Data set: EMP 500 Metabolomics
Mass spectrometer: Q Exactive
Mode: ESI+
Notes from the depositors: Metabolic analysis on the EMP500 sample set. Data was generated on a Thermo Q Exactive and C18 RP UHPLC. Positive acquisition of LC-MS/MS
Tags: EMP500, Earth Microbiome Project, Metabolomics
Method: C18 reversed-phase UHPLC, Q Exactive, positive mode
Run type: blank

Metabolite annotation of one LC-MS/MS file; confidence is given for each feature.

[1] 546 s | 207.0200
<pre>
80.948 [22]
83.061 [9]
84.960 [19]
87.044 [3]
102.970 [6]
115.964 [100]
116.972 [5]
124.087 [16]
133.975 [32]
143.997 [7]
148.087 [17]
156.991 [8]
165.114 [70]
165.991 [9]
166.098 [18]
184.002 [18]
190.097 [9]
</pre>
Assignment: Not annotated.

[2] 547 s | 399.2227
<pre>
57.071 [8] <C4H9+>
71.086 [8] <C5H11+>
73.029 [100] <C3H5O2+>
80.948 [8]
89.060 [92] <C4H9O2+>
129.055 [4]
133.086 [53]
147.065 [3]
177.112 [9] <C8H17O4+>
199.074 [8]
205.108 [3]
</pre>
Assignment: Ion C17H35O10+, likely [M+H]+ of C17H34O10; structure open.
Possible structures for C17H34O10 [M+H]+ (probability): O=COCCOCCOCCOCCOCCOCCOCCOCCO (in silico) (0.17); O=C(O)CCOCCOCCOCCOCCOCCOCCOCCO (0.15); none of these (0.68)

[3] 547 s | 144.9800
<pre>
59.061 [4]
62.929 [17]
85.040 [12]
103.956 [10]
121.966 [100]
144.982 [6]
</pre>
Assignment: No confident match or formula.

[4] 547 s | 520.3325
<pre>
80.948 [7]
87.044 [9] <C4H7O2+>
89.060 [100] <C4H9O2+>
133.086 [63]
177.112 [12] <C8H17O4+>
503.305 [3] <C22H47O12+ loss of NH3>
</pre>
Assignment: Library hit: undecaethylene glycol; C22H46O12; [M+NH4]+; OCCOCCOCCOCCOCCOCCOCCOCCOCCOCCOCCO.

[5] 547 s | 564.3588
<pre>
80.948 [13]
82.945 [4]
87.044 [10] <C4H7O2+>
89.060 [100] <C4H9O2+>
133.086 [53]
177.113 [13] <C8H17O4+>
</pre>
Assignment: Level 3: C24H50O13 | [M+NH4]+ | dodecaethylene glycol or isomer | C(COCCOCCOCCOCCOCCOCCOCCOCCO)OCCOCCOCCO

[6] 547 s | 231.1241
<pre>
80.948 [2]
83.060 [2] <C4H7N2+>
104.070 [2]
107.060 [3] <C6H7N2+>
124.087 [2] <C6H10N3+>
125.070 [2]
126.055 [2]
148.086 [17] <C8H10N3+ loss of C4H5NO>
149.071 [19] <C8H9N2O+ loss of C4H6N2>
149.082 [3] <C7H9N4+ loss of C5H6O>
150.066 [6] <C7H8N3O+ loss of C5H7N>
189.113 [14] <C10H13N4+ loss of C2H2O>
190.097 [15] <C10H12N3O+ loss of C2H3N>
213.882 [2]
231.123 [100] <C12H15N4O+ (precursor)>
</pre>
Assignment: Ion formula C12H15N4O+; adduct and structure open.

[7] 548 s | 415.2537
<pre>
73.029 [7]
87.044 [6] <C4H7O2+>
89.060 [100] <C4H9O2+>
133.086 [54]
177.112 [10] <C8H17O4+>
</pre>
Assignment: Formula C18H38O10, ion [M+H]+. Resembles Nonaethylene glycol (OCCOCCOCCOCCOCCOCCOCCOCCOCCO) but not peak for peak; possibly an isomer.

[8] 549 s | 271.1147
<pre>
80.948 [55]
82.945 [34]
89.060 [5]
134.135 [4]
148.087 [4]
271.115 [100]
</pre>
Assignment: Not annotated.

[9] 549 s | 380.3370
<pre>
57.070 [23] <C4H9+>
71.086 [23] <C5H11+>
80.948 [28]
82.945 [3]
85.101 [15] <C6H13+>
89.060 [100]
107.070 [4] <C4H11O3+>
133.086 [36]
151.096 [4] <C6H15O4+>
177.112 [9]
195.123 [43] <C8H19O5+>
363.309 [28] <C20H43O5+ loss of NH3>
</pre>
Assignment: 3,6,9,12-Tetraoxatetracosan-1-ol, CCCCCCCCCCCCOCCOCCOCCOCCO or a close isomer (C20H42O5, [M+NH4]+).
Possible structures for C20H42O5 [M+NH4]+ (probability): 3,6,9,12-Tetraoxatetracosan-1-ol, CCCCCCCCCCCCOCCOCCOCCOCCO (0.39); 2-[2-[2-[2-(5-methylundecoxy)ethoxy]ethoxy]ethoxy]ethanol, CCCCCCC(C)CCCCOCCOCCOCCOCCO (0.05); none of these (0.56)

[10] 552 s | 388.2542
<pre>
80.948 [5]
87.044 [4] <C4H7O2+>
89.060 [100] <C4H9O2+>
133.086 [61]
177.112 [17] <C8H17O4+>
371.227 [19] <C16H35O9+ loss of NH3>
</pre>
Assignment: Best structure, with high confidence: Octaethylene glycol, OCCOCCOCCOCCOCCOCCOCCOCCO (C16H34O9, [M+NH4]+). Class: Organooxygen compounds.
Possible structures for C16H34O9 [M+NH4]+ (probability): Octaethylene glycol, OCCOCCOCCOCCOCCOCCOCCOCCO (0.90); none of these (0.10)

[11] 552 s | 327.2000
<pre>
73.029 [14] <C3H5O2+>
80.948 [17]
82.945 [5]
87.044 [8] <C4H7O2+>
89.060 [100] <C4H9O2+>
133.086 [54]
177.112 [11] <C8H17O4+>
283.174 [12] <C12H27O7+ loss of C2H4O>
327.200 [5] <C14H31O8+ (precursor)>
</pre>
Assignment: Best structure, with high confidence: heptaethylene glycol, OCCOCCOCCOCCOCCOCCOCCO (C14H30O8, [M+H]+).
Possible structures for C14H30O8 [M+H]+ (probability): heptaethylene glycol, OCCOCCOCCOCCOCCOCCOCCO (0.99); none of these (0.01)

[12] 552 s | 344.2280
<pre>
80.948 [5]
82.945 [5]
87.044 [5] <C4H7O2+>
89.060 [100] <C4H9O2+>
133.086 [65]
177.112 [17] <C8H17O4+>
239.149 [3]
283.174 [4]
327.201 [26] <C14H31O8+ loss of NH3>
</pre>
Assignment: Best structure, with high confidence: heptaethylene glycol, OCCOCCOCCOCCOCCOCCOCCO (C14H30O8, [M+NH4]+).
Possible structures for C14H30O8 [M+NH4]+ (probability): heptaethylene glycol, OCCOCCOCCOCCOCCOCCOCCO (0.96); none of these (0.04)

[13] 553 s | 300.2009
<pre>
82.945 [4]
87.044 [7] <C4H7O2+>
89.060 [100] <C4H9O2+>
133.086 [55]
177.112 [13]
195.124 [4] <C8H19O5+>
283.174 [46] <C12H27O7+ loss of NH3>
</pre>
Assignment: Best structure, with high confidence: Hexaethylene glycol, OCCOCCOCCOCCOCCOCCO (C12H26O7, [M+NH4]+).
Possible structures for C12H26O7 [M+NH4]+ (probability): Hexaethylene glycol, OCCOCCOCCOCCOCCOCCO (0.94); none of these (0.06)

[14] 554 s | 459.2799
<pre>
73.029 [10] <C3H5O2+>
80.948 [7]
87.044 [8] <C4H7O2+>
89.060 [100] <C4H9O2+>
133.086 [56]
177.112 [11] <C8H17O4+>
447.349 [3]
</pre>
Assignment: Best structure, with high confidence: decaethylene glycol, OCCOCCOCCOCCOCCOCCOCCOCCOCCOCCO (C20H42O11, [M+H]+).
Possible structures for C20H42O11 [M+H]+ (probability): decaethylene glycol, OCCOCCOCCOCCOCCOCCOCCOCCOCCOCCO (0.92); none of these (0.08)

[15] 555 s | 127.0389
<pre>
53.039 [5] <C4H5+ loss of C2H2O3>
59.061 [8]
69.034 [6] <C4H5O+ loss of C2H2O2>
81.034 [36] <C5H5O+ loss of CH2O2>
82.065 [4]
85.040 [5]
85.076 [4]
109.028 [100] <C6H5O2+ loss of H2O>
110.032 [3]
127.039 [13] <C6H7O3+ (precursor)>
</pre>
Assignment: Ion formula C6H7O3+; adduct and structure open.

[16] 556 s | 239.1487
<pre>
73.029 [13] <C3H5O2+>
80.948 [5]
87.044 [4]
89.060 [100] <C4H9O2+>
107.070 [4]
133.086 [36]
177.112 [5] <C8H17O4+ loss of C2H6O2>
195.123 [10] <C8H19O5+ loss of C2H4O>
239.150 [6] <C10H23O6+ (precursor)>
</pre>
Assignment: Ion formula C10H23O6+; adduct and structure open. May be an in-source fragment.

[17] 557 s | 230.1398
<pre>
58.066 [1] <C3H8N+>
71.085 [1] <C5H11+>
99.044 [1]
104.071 [2]
107.060 [2] <C6H7N2+>
121.973 [4]
124.087 [1] <C6H10N3+>
135.073 [1]
136.960 [1]
148.087 [17] <C8H10N3+ loss of C4H6N2>
149.071 [5]
165.963 [6]
172.087 [1] <C10H10N3+ loss of C2H6N2>
184.888 [1]
189.113 [14] <C10H13N4+ loss of C2H3N>
190.098 [5]
211.126 [2]
230.140 [100] <C12H16N5+ (precursor)>
</pre>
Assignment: Ion formula C12H16N5+; adduct and structure open.

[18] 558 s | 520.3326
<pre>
80.948 [7]
87.044 [9] <C4H7O2+>
89.060 [100] <C4H9O2+>
133.086 [63]
177.112 [12] <C8H17O4+>
503.305 [6] <C22H47O12+ loss of NH3>
</pre>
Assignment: Level 2: undecaethylene glycol | C22H46O12 | [M+NH4]+ | OCCOCCOCCOCCOCCOCCOCCOCCOCCOCCOCCO

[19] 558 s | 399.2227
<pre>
57.070 [10] <C4H9+>
71.086 [8] <C5H11+>
73.029 [100] <C3H5O2+>
80.948 [14]
82.945 [7]
85.101 [3]
87.044 [4]
89.060 [96] <C4H9O2+>
101.096 [3]
129.055 [4] <C6H9O3+>
133.086 [52]
177.112 [10] <C8H17O4+>
184.888 [7]
199.073 [4]
</pre>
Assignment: Ion C17H35O10+, likely [M+H]+ of C17H34O10; structure open.
Possible structures for C17H34O10 [M+H]+ (probability): O=COCCOCCOCCOCCOCCOCCOCCOCCO (in silico) (0.17); O=C(O)CCOCCOCCOCCOCCOCCOCCOCCO (0.15); none of these (0.68)

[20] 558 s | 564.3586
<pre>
80.948 [10]
82.945 [3]
87.044 [9] <C4H7O2+>
89.060 [100] <C4H9O2+>
133.086 [59]
177.112 [16] <C8H17O4+>
</pre>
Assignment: dodecaethylene glycol, OCCOCCOCCOCCOCCOCCOCCOCCOCCOCCOCCOCCO or a close isomer (C24H50O13, [M+NH4]+).
Possible structures for C24H50O13 [M+NH4]+ (probability): dodecaethylene glycol, OCCOCCOCCOCCOCCOCCOCCOCCOCCOCCOCCOCCO (0.48); none of these (0.52)

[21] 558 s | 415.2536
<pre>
73.029 [7]
80.948 [4]
87.044 [6] <C4H7O2+>
89.060 [100] <C4H9O2+>
133.086 [58]
177.112 [11] <C8H17O4+>
</pre>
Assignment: Formula C18H38O10, ion [M+H]+. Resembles Nonaethylene glycol (OCCOCCOCCOCCOCCOCCOCCOCCOCCO) but not peak for peak; possibly an isomer.

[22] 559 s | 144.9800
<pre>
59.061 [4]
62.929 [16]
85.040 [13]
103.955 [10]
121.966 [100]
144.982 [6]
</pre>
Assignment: No annotation.

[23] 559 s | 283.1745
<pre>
73.029 [16]
82.945 [4]
87.044 [6] <C4H7O2+>
89.060 [100] <C4H9O2+>
133.086 [43]
177.112 [7] <C8H17O4+>
184.889 [10]
208.884 [4]
231.899 [8]
236.878 [6]
239.149 [12] <C10H23O6+ loss of C2H4O>
241.884 [3]
259.893 [5]
283.176 [5] <C12H27O7+ (precursor)>
</pre>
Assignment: [M+H]+ of C12H26O7. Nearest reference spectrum Hexaethylene glycol, OCCOCCOCCOCCOCCOCCO; the fit is partial, so an isomer is as likely.

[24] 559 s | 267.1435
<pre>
73.029 [100] <C3H5O2+>
80.948 [35]
82.945 [4]
87.044 [14] <C4H7O2+>
89.060 [100] <C4H9O2+>
98.984 [19]
133.086 [47]
177.112 [3]
184.024 [8]
195.122 [4]
239.149 [12] <C10H23O6+ loss of CO>
</pre>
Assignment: Ion C11H23O7+, likely [M+H]+ of C11H22O7; structure open. Class: Carboxylic acids and derivatives.
Possible structures for C11H22O7 [M+H]+ (probability): O=COCCOCCOCCOCCOCCO (in silico) (0.21); none of these (0.79)

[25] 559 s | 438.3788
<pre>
57.070 [22] <C4H9+>
71.086 [21] <C5H11+>
73.029 [5] <C3H5O2+>
80.948 [25]
82.945 [3]
85.101 [11] <C6H13+>
89.060 [100]
133.086 [59]
177.113 [11]
239.148 [34] <C10H23O6+>
421.353 [11] <C23H49O6+ loss of NH3>
</pre>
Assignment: Ion C23H52NO6+, likely [M+NH4]+ of C23H48O6; structure open.
Possible structures for C23H48O6 [M+NH4]+ (probability): 2-[2-[2-[2-(2-tridecoxyethoxy)ethoxy]ethoxy]ethoxy]ethanol, CCCCCCCCCCCCCOCCOCCOCCOCCOCCO (0.30); none of these (0.70)

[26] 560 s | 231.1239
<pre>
66.953 [1]
82.065 [1] <C5H8N+>
84.044 [1] <C4H6NO+>
107.060 [7] <C6H7N2+>
124.087 [4] <C6H10N3+>
125.071 [2] <C6H9N2O+>
126.055 [1]
148.087 [21] <C8H10N3+ loss of C4H5NO>
149.071 [13] <C8H9N2O+ loss of C4H6N2>
149.082 [2] <C7H9N4+ loss of C5H6O>
150.066 [5] <C7H8N3O+ loss of C5H7N>
172.087 [2] <C10H10N3+ loss of C2H5NO>
189.113 [19] <C10H13N4+ loss of C2H2O>
190.097 [13] <C10H12N3O+ loss of C2H3N>
198.931 [1]
231.123 [100] <C12H15N4O+ (precursor)>
</pre>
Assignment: Ion formula C12H15N4O+; adduct and structure open.

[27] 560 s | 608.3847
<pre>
73.065 [3]
80.948 [5]
87.044 [14] <C4H7O2+>
89.060 [100] <C4H9O2+>
107.070 [4]
133.086 [57]
177.112 [17] <C8H17O4+>
406.481 [3]
447.350 [3]
</pre>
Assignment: HO-PEG13-OH, OCCOCCOCCOCCOCCOCCOCCOCCOCCOCCOCCOCCOCCO or a close isomer (C26H54O14, [M+NH4]+).
Possible structures for C26H54O14 [M+NH4]+ (probability): HO-PEG13-OH, OCCOCCOCCOCCOCCOCCOCCOCCOCCOCCOCCOCCOCCO (0.48); none of these (0.52)

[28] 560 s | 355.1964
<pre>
73.029 [99] <C3H5O2+>
80.948 [17]
82.945 [9]
89.060 [100] <C4H9O2+>
103.076 [4] <C5H11O2+>
133.086 [55]
177.113 [8] <C8H17O4+>
218.869 [4]
308.899 [53]
309.901 [11]
326.911 [3]
331.918 [10]
</pre>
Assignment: Ion C15H31O9+, likely [M+H]+ of C15H30O9; structure open. Class: Carboxylic acids and derivatives.
Possible structures for C15H30O9 [M+H]+ (probability): O=COCCOCCOCCOCCOCCOCCOCCO (in silico) (0.22); none of these (0.78)

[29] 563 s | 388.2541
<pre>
80.948 [5]
87.044 [5] <C4H7O2+>
89.060 [100] <C4H9O2+>
133.086 [61]
177.112 [18] <C8H17O4+>
371.227 [20] <C16H35O9+ loss of NH3>
</pre>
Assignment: Best structure, with high confidence: Octaethylene glycol, OCCOCCOCCOCCOCCOCCOCCOCCO (C16H34O9, [M+NH4]+).
Possible structures for C16H34O9 [M+NH4]+ (probability): Octaethylene glycol, OCCOCCOCCOCCOCCOCCOCCOCCO (0.90); none of these (0.10)
